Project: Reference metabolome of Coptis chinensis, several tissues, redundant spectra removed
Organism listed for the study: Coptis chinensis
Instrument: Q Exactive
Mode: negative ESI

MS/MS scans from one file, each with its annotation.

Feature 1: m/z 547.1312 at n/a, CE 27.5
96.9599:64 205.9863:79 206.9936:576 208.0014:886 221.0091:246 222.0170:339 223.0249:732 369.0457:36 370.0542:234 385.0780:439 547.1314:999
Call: C22H27O16-; most likely C22H28O16 as [M-H]-. No structure assigned. Confidence 0.72.
Peaks:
  222.0170: C10H6O6-•
  223.0249: C10H7O6-
  369.0457: C15H13O11-
  370.0542: C15H14O11-•
  385.0780: C16H17O11-
  547.1314: precursor

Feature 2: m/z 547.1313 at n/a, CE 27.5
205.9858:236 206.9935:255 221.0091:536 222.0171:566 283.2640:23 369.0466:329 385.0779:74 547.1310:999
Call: Formula only (level 4): C22H28O16, [M-H]-.
Peaks:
  222.0171: C10H6O6-•
  369.0466: C15H13O11-
  385.0779: C16H17O11-
  547.1310: precursor

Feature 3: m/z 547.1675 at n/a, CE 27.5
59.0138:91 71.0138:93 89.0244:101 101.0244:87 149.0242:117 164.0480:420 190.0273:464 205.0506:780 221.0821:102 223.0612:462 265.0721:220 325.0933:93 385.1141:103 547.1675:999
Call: [M-H]-, C23H32O15, OC1C(O)C(COC(=O)C=Cc2cc(OC)c(O)c(OC)c2)OC(OC2(CO)OC(CO)C(O)C2O)C1O, Sibiricose A1 [level 2] Isomers are not excluded. Belongs to Phenylpropanoids and polyketides > Cinnamic acids and derivatives.
Peaks:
  59.0138: C2H3O2-
  71.0138: C3H3O2-
  89.0244: C3H5O3-
  101.0244: C4H5O3-
  149.0242: C8H5O3-
  164.0480: C9H8O3-•
  190.0273: C10H6O4-•
  205.0506: C11H9O4-
  221.0821: C12H13O4-
  223.0612: C11H11O5-
  265.0721: C13H13O6-
  325.0933: C15H17O8-
  547.1675: precursor

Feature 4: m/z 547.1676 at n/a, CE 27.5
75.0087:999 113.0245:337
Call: Tentative composition C23H31O15-. Confidence 0.68.
Peaks:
  75.0087: C2H3O3-
  113.0245: C5H5O3-

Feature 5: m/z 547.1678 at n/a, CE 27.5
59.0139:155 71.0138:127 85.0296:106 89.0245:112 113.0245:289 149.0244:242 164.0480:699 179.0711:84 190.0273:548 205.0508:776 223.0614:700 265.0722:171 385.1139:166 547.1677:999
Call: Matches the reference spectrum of Sibiricose A1. Formula C23H32O15, ion [M-H]-, structure COc1cc(C=CC(=O)OCC2OC(OC3(CO)OC(CO)C(O)C3O)C(O)C(O)C2O)cc(OC)c1O. Regioisomers cannot be ruled out by MS2. Compound class: Phenylpropanoids and polyketides > Cinnamic acids and derivatives.
Peaks:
  59.0139: C2H3O2-
  71.0138: C3H3O2-
  85.0296: C4H5O2-
  89.0245: C3H5O3-
  113.0245: C5H5O3-
  149.0244: C8H5O3-
  164.0480: C9H8O3-•
  179.0711: C10H11O3-
  190.0273: C10H6O4-•
  205.0508: C11H9O4-
  223.0614: C11H11O5-
  265.0722: C13H13O6-
  547.1677: precursor

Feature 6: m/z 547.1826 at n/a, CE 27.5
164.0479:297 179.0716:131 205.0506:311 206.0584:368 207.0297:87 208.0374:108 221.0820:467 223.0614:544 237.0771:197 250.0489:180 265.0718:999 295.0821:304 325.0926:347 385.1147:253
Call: C27H31O12-; most likely C27H32O12 as [M-H]-. No structure assigned. Confidence 0.80.
Ranked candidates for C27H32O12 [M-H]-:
  C=CCc1cc(OC)c(O)c(OC2OC(COC(=O)C=Cc3cc(OC)c(O)c(OC)c3)C(O)C(O)C2O)c1 (0.14)
  other (0.86)
Peaks:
  164.0479: C9H8O3-•
  179.0716: C10H11O3-
  205.0506: C11H9O4-
  206.0584: C11H10O4-•
  207.0297: C10H7O5-
  208.0374: C10H8O5-•
  221.0820: C12H13O4-
  223.0614: C11H11O5-
  237.0771: C12H13O5-
  250.0489: C12H10O6-•
  265.0718: C13H13O6-
  295.0821: C14H15O7-
  325.0926: C15H17O8-
  385.1147: C17H21O10-

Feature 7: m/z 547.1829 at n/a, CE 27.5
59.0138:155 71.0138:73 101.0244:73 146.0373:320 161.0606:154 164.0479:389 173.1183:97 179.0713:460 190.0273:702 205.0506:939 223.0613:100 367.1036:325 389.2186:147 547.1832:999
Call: The ion is C27H31O12-. Confidence 1.00.
Peaks:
  59.0138: C2H3O2-
  71.0138: C3H3O2-
  101.0244: C4H5O3-
  146.0373: C9H6O2-•
  161.0606: C10H9O2-
  164.0479: C9H8O3-•
  173.1183: C9H17O3-
  179.0713: C10H11O3-
  190.0273: C10H6O4-•
  205.0506: C11H9O4-
  223.0613: C11H11O5-
  367.1036: C17H19O9-
  547.1832: precursor

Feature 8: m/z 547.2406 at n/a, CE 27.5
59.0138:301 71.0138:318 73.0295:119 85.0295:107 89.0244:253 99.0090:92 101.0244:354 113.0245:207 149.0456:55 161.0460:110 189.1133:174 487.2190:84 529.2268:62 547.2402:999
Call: C25H39O13-; most likely C24H38O11 as [M+HCOO]-. No structure assigned. Confidence 0.88.
Ranked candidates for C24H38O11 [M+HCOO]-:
  CC(=O)C=CC1=C(C)CC(OC2OC(COC3OCC(O)(CO)C3O)C(O)C(O)C2O)CC1(C)C (0.19)
  Eriojaposide A, CC1=CC(=O)CC(C)(C)C1C=CC(C)OC1OC(COC2OCC(O)C(O)C2O)C(O)C(O)C1O (0.13)
  other (0.68)
Peaks:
  59.0138: C2H3O2-
  71.0138: C3H3O2-
  73.0295: C3H5O2-
  85.0295: C4H5O2-
  89.0244: C3H5O3-
  99.0090: C4H3O3-
  101.0244: C4H5O3-
  113.0245: C5H5O3-
  149.0456: C5H9O5-
  161.0460: C6H9O5-
  189.1133: C9H17O4-
  487.2190: C23H35O11-
  547.2402: precursor

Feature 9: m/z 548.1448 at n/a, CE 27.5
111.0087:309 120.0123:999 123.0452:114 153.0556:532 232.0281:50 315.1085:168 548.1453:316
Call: Best formula C22H31NO13S as [M-H]-; not identified further.
Peaks:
  111.0087: C5H3O3-
  120.0123: C3H6NO2S-
  123.0452: C7H7O2-
  153.0556: C8H9O3-
  232.0281: C8H10NO5S-
  315.1085: C14H19O8-
  548.1453: precursor

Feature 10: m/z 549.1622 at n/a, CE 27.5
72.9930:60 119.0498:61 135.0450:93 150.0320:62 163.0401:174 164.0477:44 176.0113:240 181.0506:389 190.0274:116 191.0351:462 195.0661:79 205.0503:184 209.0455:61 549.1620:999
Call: C26H29O13-; most likely C26H30O13 as [M-H]-. No structure assigned. Confidence 0.99.
Peaks:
  72.9930: C2HO3-
  119.0498: C8H7O-
  135.0450: C8H7O2-
  150.0320: C8H6O3-•
  163.0401: C9H7O3-
  181.0506: C9H9O4-
  190.0274: C10H6O4-•
  191.0351: C10H7O4-
  195.0661: C10H11O4-
  205.0503: C11H9O4-
  209.0455: C10H9O5-
  549.1620: precursor

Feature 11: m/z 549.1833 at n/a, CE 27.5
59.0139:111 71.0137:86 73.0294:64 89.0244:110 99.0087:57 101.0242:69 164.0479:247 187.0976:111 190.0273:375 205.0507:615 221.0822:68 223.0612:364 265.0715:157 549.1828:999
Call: C23H33O15-; most likely C23H34O15 as [M-H]-. No structure assigned. Class: Fatty Acyls. Confidence 0.98.
Ranked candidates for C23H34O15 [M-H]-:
  COc1cc(C=CC(=O)OCC2OC(OCC(O)C(O)C(O)C(O)CO)C(O)C(O)C2O)cc(OC)c1O (in silico) (0.16)
  other (0.84)
Peaks:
  59.0139: C2H3O2-
  71.0137: C3H3O2-
  73.0294: C3H5O2-
  89.0244: C3H5O3-
  99.0087: C4H3O3-
  101.0242: C4H5O3-
  164.0479: C9H8O3-•
  187.0976: C9H15O4-
  190.0273: C10H6O4-•
  205.0507: C11H9O4-
  221.0822: C12H13O4-
  223.0612: C11H11O5-
  265.0715: C13H13O6-
  549.1828: precursor

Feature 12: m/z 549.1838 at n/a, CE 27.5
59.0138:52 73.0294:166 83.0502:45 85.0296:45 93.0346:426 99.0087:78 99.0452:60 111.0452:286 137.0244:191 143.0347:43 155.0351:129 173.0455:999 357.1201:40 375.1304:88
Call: The ion is C23H33O15-. Confidence 0.94.
Peaks:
  59.0138: C2H3O2-
  73.0294: C3H5O2-
  83.0502: C5H7O-
  85.0296: C4H5O2-
  93.0346: C6H5O-
  99.0087: C4H3O3-
  99.0452: C5H7O2-
  111.0452: C6H7O2-
  137.0244: C7H5O3-
  143.0347: C6H7O4-
  155.0351: C7H7O4-
  173.0455: C7H9O5-
  357.1201: C16H21O9-
  375.1304: C16H23O10-

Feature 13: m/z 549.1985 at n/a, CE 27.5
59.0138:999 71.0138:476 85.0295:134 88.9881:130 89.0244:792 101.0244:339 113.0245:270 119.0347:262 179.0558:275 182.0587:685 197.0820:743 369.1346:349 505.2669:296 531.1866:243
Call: C27H33O12-; most likely C27H34O12 as [M-H]-. No structure assigned. Confidence 0.91.
Peaks:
  59.0138: C2H3O2-
  71.0138: C3H3O2-
  85.0295: C4H5O2-
  88.9881: C2HO4-
  89.0244: C3H5O3-
  101.0244: C4H5O3-
  113.0245: C5H5O3-
  119.0347: C4H7O4-
  179.0558: C6H11O6-
  182.0587: C9H10O4-•
  197.0820: C10H13O4-
  369.1346: C21H21O6-
  531.1866: C27H31O11-

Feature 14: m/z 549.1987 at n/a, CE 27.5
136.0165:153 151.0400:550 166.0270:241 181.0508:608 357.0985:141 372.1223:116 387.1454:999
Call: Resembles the [M-H]- spectrum of Symplocosin (COc1cc(C2OCC3C(c4ccc(OC5OC(CO)C(O)C(O)C5O)c(OC)c4)OCC23)ccc1O, m/z 519.1872); the precursor differs by +CH2O. 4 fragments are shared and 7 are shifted. Formula C27H34O12, [M-H]-. Treat the relationship as a lead only.
Peaks:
  136.0165: C7H4O3-•
  151.0400: C8H7O3-
  166.0270: C8H6O4-•
  181.0508: C9H9O4-
  372.1223: C20H20O7-•
  387.1454: C21H23O7-

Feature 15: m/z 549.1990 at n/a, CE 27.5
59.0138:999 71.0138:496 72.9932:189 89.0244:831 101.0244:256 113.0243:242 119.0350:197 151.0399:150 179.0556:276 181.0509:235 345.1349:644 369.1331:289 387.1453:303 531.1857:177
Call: C27H33O12-; most likely C27H34O12 as [M-H]-. No structure assigned. Confidence 0.94.
Peaks:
  59.0138: C2H3O2-
  71.0138: C3H3O2-
  72.9932: C2HO3-
  89.0244: C3H5O3-
  101.0244: C4H5O3-
  113.0243: C5H5O3-
  119.0350: C4H7O4-
  151.0399: C8H7O3-
  179.0556: C6H11O6-
  181.0509: C9H9O4-
  345.1349: C19H21O6-
  369.1331: C21H21O6-
  387.1453: C21H23O7-
  531.1857: C27H31O11-

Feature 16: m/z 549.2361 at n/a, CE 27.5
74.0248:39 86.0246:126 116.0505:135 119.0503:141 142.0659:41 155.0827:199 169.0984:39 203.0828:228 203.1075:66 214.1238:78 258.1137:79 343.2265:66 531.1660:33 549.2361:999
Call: Best formula C32H33F3N2O3 as [M-H]-; not identified further.
Peaks:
  74.0248: C2H4NO2-
  86.0246: C3H4NO2-
  116.0505: C8H6N-
  119.0503: C8H7O-
  142.0659: C10H8N-
  155.0827: C7H11N2O2-
  169.0984: C8H13N2O2-
  203.0828: C11H11N2O2-
  203.1075: C13H15O2-
  214.1238: C14H16NO-
  258.1137: C15H16NO3-
  549.2361: precursor

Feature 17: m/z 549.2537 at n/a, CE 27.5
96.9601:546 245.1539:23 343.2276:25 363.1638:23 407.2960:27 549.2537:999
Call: Unknown.

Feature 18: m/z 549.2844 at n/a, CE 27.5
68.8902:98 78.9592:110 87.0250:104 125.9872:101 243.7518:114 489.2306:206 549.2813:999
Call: No confident match or formula.

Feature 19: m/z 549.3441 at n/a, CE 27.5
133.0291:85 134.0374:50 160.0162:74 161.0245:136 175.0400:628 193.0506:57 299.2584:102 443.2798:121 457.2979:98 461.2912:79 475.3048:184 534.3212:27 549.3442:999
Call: The ion is C31H49O8-. Class: Cinnamic acids and derivatives. Confidence 1.00.
Peaks:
  133.0291: C8H5O2-
  161.0245: C9H5O3-
  175.0400: C10H7O3-
  193.0506: C10H9O4-
  299.2584: C18H35O3-
  443.2798: C27H39O5-
  457.2979: C28H41O5-
  461.2912: C27H41O6-
  475.3048: C28H43O6-
  549.3442: precursor

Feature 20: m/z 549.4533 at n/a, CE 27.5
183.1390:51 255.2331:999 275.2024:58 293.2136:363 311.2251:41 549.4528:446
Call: The ion is C34H61O5-. Confidence 1.00.
Peaks:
  183.1390: C11H19O2-
  255.2331: C16H31O2-
  275.2024: C18H27O2-
  293.2136: C18H29O3-
  549.4528: precursor
